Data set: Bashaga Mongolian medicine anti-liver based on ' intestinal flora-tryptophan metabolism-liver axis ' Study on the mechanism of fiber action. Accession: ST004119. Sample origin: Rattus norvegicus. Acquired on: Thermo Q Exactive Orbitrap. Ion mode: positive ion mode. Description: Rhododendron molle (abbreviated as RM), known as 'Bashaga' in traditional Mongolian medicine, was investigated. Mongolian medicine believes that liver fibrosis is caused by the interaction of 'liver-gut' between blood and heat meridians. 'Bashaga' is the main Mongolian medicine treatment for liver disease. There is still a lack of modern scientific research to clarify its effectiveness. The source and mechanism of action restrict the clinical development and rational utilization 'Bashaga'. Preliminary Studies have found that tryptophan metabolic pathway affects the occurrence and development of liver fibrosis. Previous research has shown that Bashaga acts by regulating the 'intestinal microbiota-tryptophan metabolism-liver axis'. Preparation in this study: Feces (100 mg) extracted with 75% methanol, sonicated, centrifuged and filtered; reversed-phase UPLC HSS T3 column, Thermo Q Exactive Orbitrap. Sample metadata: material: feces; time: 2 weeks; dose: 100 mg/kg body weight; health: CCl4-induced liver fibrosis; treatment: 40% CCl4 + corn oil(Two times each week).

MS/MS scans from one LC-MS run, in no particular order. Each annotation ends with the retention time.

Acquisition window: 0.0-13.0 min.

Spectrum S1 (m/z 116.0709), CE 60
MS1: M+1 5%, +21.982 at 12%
• 70.0659 : 999 [C4H8N+ pyrrolinium (proline/pyrrolidine immonium)]
• 71.0692 : 18
• 116.0709 : 104 [C5H10NO2+ precursor]
Spectrum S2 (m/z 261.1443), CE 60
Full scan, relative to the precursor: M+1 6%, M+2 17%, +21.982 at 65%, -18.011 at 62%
• 55.0551 : 207 [C4H7+]
• 56.0503 : 224 [C3H6N+]
• 67.0550 : 90 [C5H7+ (C6H14N2O5 lost)]
• 69.0707 : 178 [C5H9+ (C6H12N2O5 lost)]
• 70.0659 : 250 [C4H8N+ (C7H13NO5 lost)]
• 72.0814 : 115 [C4H10N+ (C7H11NO5 lost)]
• 82.0659 : 73 [C5H8N+ (C6H13NO5 lost)]
• 84.0448 : 180 [C4H6NO+ (C7H15NO4 lost)]
• 84.0814 : 999 [C5H10N+ (C6H11NO5 lost)]
• 85.0847 : 88
• 86.0970 : 888 [C5H12N+ (C6H9NO5 lost)]
• 130.0493 : 71
• 130.0861 : 111 [C6H12NO2+ (C5H9NO3 lost)]
• 148.0602 : 110 [C5H10NO4+ (C6H11NO lost)]
Spectrum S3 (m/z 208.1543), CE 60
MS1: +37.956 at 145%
• 55.9353 : 110
• 56.0503 : 239 [C3H6N+ (C6H16O4 lost)]
• 58.0659 : 419 [C3H8N+ (C6H14O4 lost)]
• 67.0549 : 72 [C5H7+ (C4H15NO4 lost)]
• 69.0343 : 81 [C4H5O+ (C5H17NO3 lost)]
• 70.0660 : 382 [C4H8N+ (C5H14O4 lost)]
• 72.9378 : 124
• 84.0814 : 365 [C5H10N+ (C4H12O4 lost)]
• 88.0400 : 89 [C3H6NO2+ (C6H16O2 lost)]
• 88.0761 : 106 [C4H10NO+ (C5H12O3 lost)]
• 90.9482 : 96
• 102.0917 : 337 [C5H12NO+ (C4H10O3 lost)]
• 118.0866 : 95 [C5H12NO2+ (C4H10O2 lost)]
• 208.1542 : 999 [C9H22NO4+ precursor]
Spectrum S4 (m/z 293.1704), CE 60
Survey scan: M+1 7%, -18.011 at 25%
• 55.0550 : 53 [C4H7+]
• 55.9350 : 34
• 56.0504 : 121 [C3H6N+]
• 81.0340 : 155 [C5H5O+]
• 82.0659 : 31
• 83.0498 : 32
• 84.0814 : 999 [C5H10N+]
• 95.0610 : 31
• 111.0444 : 140 [C6H7O2+ (C6H18N2O4 lost)]
• 122.9250 : 47
• 128.0706 : 35
• 130.0863 : 123 [C6H12NO2+ (C6H13NO4 lost)]
• 239.1382 : 86
• 275.1596 : 46
Spectrum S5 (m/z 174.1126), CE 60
• 55.0551 : 545 [C4H7+ (C4H9NO3 lost)]
• 55.9353 : 171
• 59.0500 : 171 [C3H7O+ (C5H9NO2 lost)]
• 68.0503 : 172 [C4H6N+ (C4H10O3 lost)]
• 70.0659 : 999 [C4H8N+ (C4H8O3 lost)]
• 70.9423 : 157
• 72.9379 : 398
• 82.0658 : 904 [C5H8N+ (C3H8O3 lost)]
• 110.0967 : 661 [C7H12N+ (CH2O2 + H2O lost)]
• 114.0554 : 355 [C5H8NO2+ (C3H8O lost)]
• 128.0707 : 778 [C6H10NO2+ (C2H6O lost)]
• 128.1069 : 826 [C7H14NO+ (CH2O2 lost)]
• 156.1017 : 263 [C8H14NO2+ (H2O lost)]
• 174.1127 : 465 [C8H16NO3+ precursor]
Spectrum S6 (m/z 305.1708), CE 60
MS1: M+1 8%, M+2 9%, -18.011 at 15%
• 55.0551 : 93 [C4H7+]
• 56.0504 : 152 [C3H6N+]
• 57.0581 : 45
• 58.0659 : 54 [C3H8N+]
• 70.0659 : 72 [C4H8N+]
• 72.0815 : 115 [C4H10N+]
• 80.0500 : 68 [C5H6N+]
• 82.0658 : 338 [C5H8N+]
• 84.0814 : 161 [C5H10N+]
• 86.0970 : 103 [C5H12N+]
• 100.0761 : 999 [C5H10NO+]
• 119.0606 : 67 [C7H7N2+ (C6H18O6 lost)]
• 146.0810 : 214 [C6H12NO3+ (C7H13NO3 lost)]
• 259.1651 : 77
Spectrum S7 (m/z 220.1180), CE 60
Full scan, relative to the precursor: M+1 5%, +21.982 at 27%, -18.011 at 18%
• 55.9353 : 293
• 56.0503 : 158 [C3H6N+ (C6H12O5 lost)]
• 56.9657 : 279
• 57.0707 : 286 [C4H9+ (C5H9NO5 lost)]
• 67.0550 : 708 [C5H7+ (C4H11NO5 lost)]
• 70.0295 : 371 [C3H4NO+ (C6H14O4 lost)]
• 72.9378 : 208
• 84.0814 : 182 [C5H10N+ (C4H8O5 lost)]
• 85.0654 : 999 [C5H9O+ (C4H9NO4 lost)]
• 90.9038 : 220
• 128.1072 : 552 [C7H14NO+ (C2H4O4 lost)]
• 174.1125 : 958 [C8H16NO3+ (CH2O2 lost)]
• 202.9749 : 243
• 220.1171 : 480 [C9H18NO5+ precursor]
Spectrum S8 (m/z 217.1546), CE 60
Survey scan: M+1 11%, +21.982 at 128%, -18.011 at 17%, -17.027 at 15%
• 55.0551 : 66 [C4H7+ (C6H14N2O3 lost)]
• 56.0503 : 81 [C3H6N+ (C7H15NO3 lost)]
• 67.0550 : 42 [C5H7+ (C5H14N2O3 lost)]
• 70.0658 : 110 [C4H8N+ (C6H13NO3 lost)]
• 71.0499 : 42 [C4H7O+ (C6H14N2O2 lost)]
• 72.0815 : 87 [C4H10N+ (C6H11NO3 lost)]
• 82.0658 : 45 [C5H8N+ (C5H13NO3 lost)]
• 84.0814 : 999 [C5H10N+ (C5H11NO3 lost)]
• 112.0760 : 27
• 129.1024 : 132 [C6H13N2O+ (C4H8O2 lost)]
• 130.0864 : 99 [C6H12NO2+ (C4H9NO lost)]
• 147.1131 : 49 [C6H15N2O2+ (C4H6O lost)]
• 154.1222 : 43
• 217.1538 : 43 [C10H21N2O3+ precursor]
Spectrum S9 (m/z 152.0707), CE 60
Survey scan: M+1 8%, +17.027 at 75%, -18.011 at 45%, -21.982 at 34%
• 53.0395 : 89 [C4H5+ (C4H5NO2 lost)]
• 65.0392 : 89 [C5H5+ (C3H5NO2 lost)]
• 79.0548 : 169 [C6H7+ (C2H3NO2 lost)]
• 80.0501 : 94 [C5H6N+ (C3H4O2 lost)]
• 81.0579 : 76
• 92.9004 : 285
• 94.0655 : 48 [C6H8N+ (C2H2O2 lost)]
• 95.0496 : 155 [C6H7O+ (C2H3NO lost)]
• 96.0813 : 43 [C6H10N+ (C2O2 lost)]
• 106.0654 : 122 [C7H8N+ (CH2O2 lost)]
• 124.0760 : 76 [C7H10NO+ (CO lost)]
• 134.0601 : 999 [C8H8NO+ (H2O lost)]
• 135.0634 : 47
• 152.0706 : 171 [C8H10NO2+ precursor]
Spectrum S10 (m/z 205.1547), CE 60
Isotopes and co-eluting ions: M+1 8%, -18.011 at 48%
• 55.0551 : 16
• 56.0503 : 111 [C3H6N+ (C6H15NO3 lost)]
• 57.0707 : 19
• 58.0660 : 26
• 65.0394 : 43 [C5H5+ (C4H16N2O3 lost)]
• 67.0550 : 55 [C5H7+ (C4H14N2O3 lost)]
• 70.0659 : 23
• 84.0814 : 999 [C5H10N+ (C4H11NO3 lost)]
• 85.0847 : 19
• 121.0285 : 25
• 130.0862 : 165 [C6H12NO2+ (C3H9NO lost)]
• 142.1226 : 48 [C8H16NO+ (CH5NO2 lost)]
• 149.0231 : 86
• 205.1545 : 90 [C9H21N2O3+ precursor]
Spectrum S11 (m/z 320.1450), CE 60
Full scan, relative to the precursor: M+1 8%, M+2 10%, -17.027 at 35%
• 54.9945 : 26
• 56.0503 : 29
• 60.0457 : 28
• 68.0502 : 33
• 69.0343 : 49 [C4H5O+]
• 69.0735 : 26
• 70.0659 : 999 [C4H8N+]
• 71.0498 : 176 [C4H7O+]
• 84.0451 : 29
• 84.0813 : 190 [C5H10N+]
• 99.0450 : 31
• 116.0703 : 32
• 274.1414 : 210 [C11H20N3O5+ (CH2O2 lost)]
• 320.1446 : 230 [C12H22N3O7+ precursor]
Spectrum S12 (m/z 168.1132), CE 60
• 55.9352 : 47
• 68.0503 : 152 [C4H6N+ (C4H8N2O lost)]
• 72.9379 : 77
• 82.0660 : 35
• 90.9037 : 117
• 90.9482 : 43
• 94.0655 : 59 [C6H8N+ (C2H6N2O lost)]
• 97.0762 : 21
• 109.0764 : 999 [C6H9N2+ (C2H5NO lost)]
• 116.9664 : 55
• 126.1030 : 92 [C6H12N3+ (C2H2O lost)]
• 149.9408 : 34
• 150.0549 : 68
• 168.1133 : 113 [C8H14N3O+ precursor]
Spectrum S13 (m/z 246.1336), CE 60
• 55.0551 : 999 [C4H7+ (C7H13NO5 lost)]
• 55.9353 : 200
• 56.0504 : 220 [C3H6N+ (C8H14O5 lost)]
• 70.0659 : 290 [C4H8N+ (C7H12O5 lost)]
• 72.0815 : 228 [C4H10N+ (C7H10O5 lost)]
• 72.9378 : 435
• 81.0341 : 633 [C5H5O+ (C6H15NO4 lost)]
• 83.0497 : 215 [C5H7O+ (C6H13NO4 lost)]
• 84.0813 : 974 [C5H10N+ (C6H10O5 lost)]
• 101.0603 : 394 [C5H9O2+ (C6H11NO3 lost)]
• 112.0758 : 241 [C6H10NO+ (C5H10O4 lost)]
• 226.8932 : 127
• 228.1224 : 319
• 246.1335 : 807 [C11H20NO5+ precursor]
Spectrum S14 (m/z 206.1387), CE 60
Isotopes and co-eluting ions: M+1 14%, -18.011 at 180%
• 55.9352 : 252
• 57.0707 : 229 [C4H9+ (C5H11NO4 lost)]
• 58.0659 : 683 [C3H8N+ (C6H12O4 lost)]
• 60.0452 : 263 [C2H6NO+ (C7H14O3 lost)]
• 67.0551 : 894 [C5H7+ (C4H13NO4 lost)]
• 70.0658 : 245 [C4H8N+ (C5H12O4 lost)]
• 71.0499 : 262 [C4H7O+ (C5H13NO3 lost)]
• 72.9378 : 316
• 85.0653 : 867 [C5H9O+ (C4H11NO3 lost)]
• 90.9483 : 515
• 142.1226 : 304 [C8H16NO+ (CH2O2 + H2O lost)]
• 146.0811 : 223 [C6H12NO3+ (C3H8O lost)]
• 188.1285 : 227 [C9H18NO3+ (H2O lost)]
• 206.1381 : 999 [C9H20NO4+ precursor]
Spectrum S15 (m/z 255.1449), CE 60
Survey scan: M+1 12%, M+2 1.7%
• 66.0346 : 94 [C4H4N+ (C7H15N3O3 lost)]
• 72.0816 : 70 [C4H10N+ (C7H9N3O3 lost)]
• 84.0814 : 999 [C5H10N+ (C6H9N3O3 lost)]
• 95.0609 : 89 [C5H7N2+ (C6H12N2O3 lost)]
• 119.0607 : 195 [C7H7N2+ (C4H12N2O3 lost)]
• 121.0762 : 582 [C7H9N2+ (C4H10N2O3 lost)]
• 139.0502 : 122 [C6H7N2O2+ (C5H12N2O lost)]
• 164.0820 : 131 [C8H10N3O+ (C3H9NO2 lost)]
• 167.0815 : 380 [C8H11N2O2+ (C3H8N2O lost)]
• 194.9438 : 71
• 196.1083 : 95 [C9H14N3O2+ (C2H5NO lost)]
• 210.0895 : 90
• 210.1236 : 619 [C10H16N3O2+ (CH3NO lost)]
• 255.1451 : 105 [C11H19N4O3+ precursor]
Spectrum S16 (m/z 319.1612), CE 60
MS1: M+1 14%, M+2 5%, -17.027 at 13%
• 60.0565 : 114
• 70.0659 : 999 [C4H8N+]
• 71.0500 : 48 [C4H7O+]
• 72.0816 : 24
• 84.0814 : 49 [C5H10N+]
• 112.0871 : 39
• 116.0709 : 130 [C5H10NO2+]
• 137.0710 : 66 [C7H9N2O+ (C5H14N2O5 lost)]
• 144.0659 : 23
• 158.0922 : 50 [C6H12N3O2+ (C6H11NO4 lost)]
• 175.1192 : 48 [C6H15N4O2+ (C6H8O4 lost)]
• 204.0980 : 65 [C7H14N3O4+ (C5H9NO2 lost)]
• 301.1502 : 96
• 319.1608 : 254 [C12H23N4O6+ precursor]
Spectrum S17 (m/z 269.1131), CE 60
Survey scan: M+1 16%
• 56.0503 : 100 [C3H6N+]
• 67.0551 : 52 [C5H7+]
• 74.0245 : 10
• 84.0814 : 999 [C5H10N+ (C7H7NO5 lost)]
• 96.0448 : 24
• 112.0397 : 59 [C5H6NO2+ (C7H11NO3 lost)]
• 130.0864 : 197 [C6H12NO2+ (C6H5NO3 lost)]
• 140.0342 : 35
Spectrum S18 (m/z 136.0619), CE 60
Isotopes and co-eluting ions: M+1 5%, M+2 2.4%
• 55.9353 : 29
• 56.9430 : 22
• 67.0299 : 32 [C3H3N2+ (C2H3N3 lost)]
• 71.9301 : 18
• 72.9379 : 86
• 76.9337 : 13
• 82.0407 : 6
• 90.9482 : 44
• 92.0249 : 56 [C4H2N3+ (CH4N2 lost)]
• 94.0405 : 64 [C4H4N3+ (CH2N2 lost)]
• 109.0512 : 21 [C4H5N4+ (HCN lost)]
• 119.0355 : 312 [C5H3N4+ (NH3 lost)]
• 125.9611 : 5
• 136.0618 : 999 [C5H6N5+ precursor]
Spectrum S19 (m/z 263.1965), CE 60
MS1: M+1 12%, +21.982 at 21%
• 58.0660 : 300 [C3H8N+]
• 59.0738 : 260
• 132.1020 : 999 [C6H14NO2+ (C6H13NO2 lost)]

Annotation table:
S1 (116.0709): Best structure, with high confidence: Proline, O=C(O)C1CCCN1 (C5H9NO2, [M+H]+). Likely class: Carboxylic acids and derivatives. RT = 1.69 min.
Candidates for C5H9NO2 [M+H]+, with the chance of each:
- 92% Proline, O=C(O)C1CCCN1
- 8% other
S2 (261.1443): C11H21N2O5+; most likely C11H20N2O5 as [M+H]+. No structure assigned. Likely class: Carboxylic acids and derivatives. RT = 2.90 min.
Candidates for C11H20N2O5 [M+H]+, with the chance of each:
- 7% Leu-Glu, CC(C)CC(N)C(=O)NC(CCC(=O)O)C(=O)O
- 6% Isoleucylglutamate, CCC(C)C(N)C(=O)NC(CCC(=O)O)C(=O)O
- 87% other
S3 (208.1543): Composition C9H22NO4+; not identified further. RT = 1.87 min
S4 (293.1704): C12H25N2O6+; most likely C12H24N2O6 as [M+H]+. No structure assigned. Likely class: Carboxylic acids and derivatives. RT = 1.30 min
S5 (174.1126): C8H16NO3+; most likely C8H15NO3 as [M+H]+. No structure assigned. RT = 2.36 min
S6 (305.1708): C13H25N2O6+; most likely C13H24N2O6 as [M+H]+. No structure assigned. Likely class: Carboxylic acids and derivatives. RT = 3.16 min.
Candidates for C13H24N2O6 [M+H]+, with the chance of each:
- 5% CCC(C)C(NC(=O)C(NC(C)C(=O)O)C(C)O)C(=O)O (in silico)
- 5% CCC(C)C(NC(=O)C(C)NC(C(=O)O)C(C)O)C(=O)O (in silico)
- 90% other
S7 (220.1180): C9H18NO5+; most likely C9H17NO5 as [M+H]+. No structure assigned. Likely class: Carboxylic acids and derivatives. RT = 2.49 min
S8 (217.1546): C10H21N2O3+; most likely C10H20N2O3 as [M+H]+. No structure assigned. Likely class: Carboxylic acids and derivatives. RT = 2.87 min.
Candidates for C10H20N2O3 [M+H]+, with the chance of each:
- 16% 2-amino-6-morpholin-4-ylhexanoic acid, NC(CCCCN1CCOCC1)C(=O)O
- 84% other
S9 (152.0707): Composition C8H10NO2+; not identified further. RT = 1.59 min
S10 (205.1547): C9H21N2O3+; most likely C9H20N2O3 as [M+H]+. No structure assigned. Likely class: Carboxylic acids and derivatives. RT = 1.44 min.
Candidates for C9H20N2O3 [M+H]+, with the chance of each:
- 18% CC(O)CNCCCCC(N)C(=O)O (in silico)
- 17% 2-amino-6-(1-hydroxypropan-2-ylamino)hexanoic acid, CC(CO)NCCCCC(N)C(=O)O
- 3% 2-amino-6-(3-hydroxypropylamino)hexanoic acid, NC(CCCCNCCCO)C(=O)O
- 62% other
S11 (320.1450): Formula C12H21N3O7 ([M+H]+), rings plus double bonds: 4. No structure assigned. RT = 1.87 min
S12 (168.1132): C8H14N3O+; most likely C8H13N3O as [M+H]+. No structure assigned. RT = 2.63 min.
Candidates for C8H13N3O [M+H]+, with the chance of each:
- 33% N-[2-(1-methylimidazol-4-yl)ethyl]acetamide, CC(=O)NCCc1cn(C)cn1
- 67% other
S13 (246.1336): Composition C11H20NO5+; not identified further. RT = 2.60 min
S14 (206.1387): C9H20NO4+; most likely C9H19NO4 as [M+H]+. No structure assigned. RT = 2.70 min
S15 (255.1449): Composition C11H19N4O3+; not identified further. Likely class: Carboxylic acids and derivatives. RT = 1.37 min
S16 (319.1612): C12H23N4O6+; most likely C12H22N4O6 as [M+H]+. No structure assigned. Likely class: Carboxylic acids and derivatives. RT = 1.41 min.
Candidates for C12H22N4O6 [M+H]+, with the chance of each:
- 21% Imidazolone A, NC(CCCN=C1NC(=O)C(CC(O)C(O)CO)N1)C(=O)O
- 10% NC1=NC(CC(O)C(O)CO)C(=O)N1CCCC(N)C(=O)O
- 3% NC(CCCN=C1NC(C(=O)O)CC(C(O)CO)N1)C(=O)O (in silico)
- 3% NC(CCCN=C1NCC(C(=O)C(O)C(O)CO)N1)C(=O)O (in silico)
- 63% other
S17 (269.1131): Composition C12H17N2O5+; not identified further. Likely class: Carboxylic acids and derivatives. RT = 1.79 min
S18 (136.0619): Composition C5H6N5+; not identified further. Likely class: Imidazopyrimidines. RT = 2.46 min
S19 (263.1965): Composition C12H27N2O4+; not identified further. RT = 1.73 min
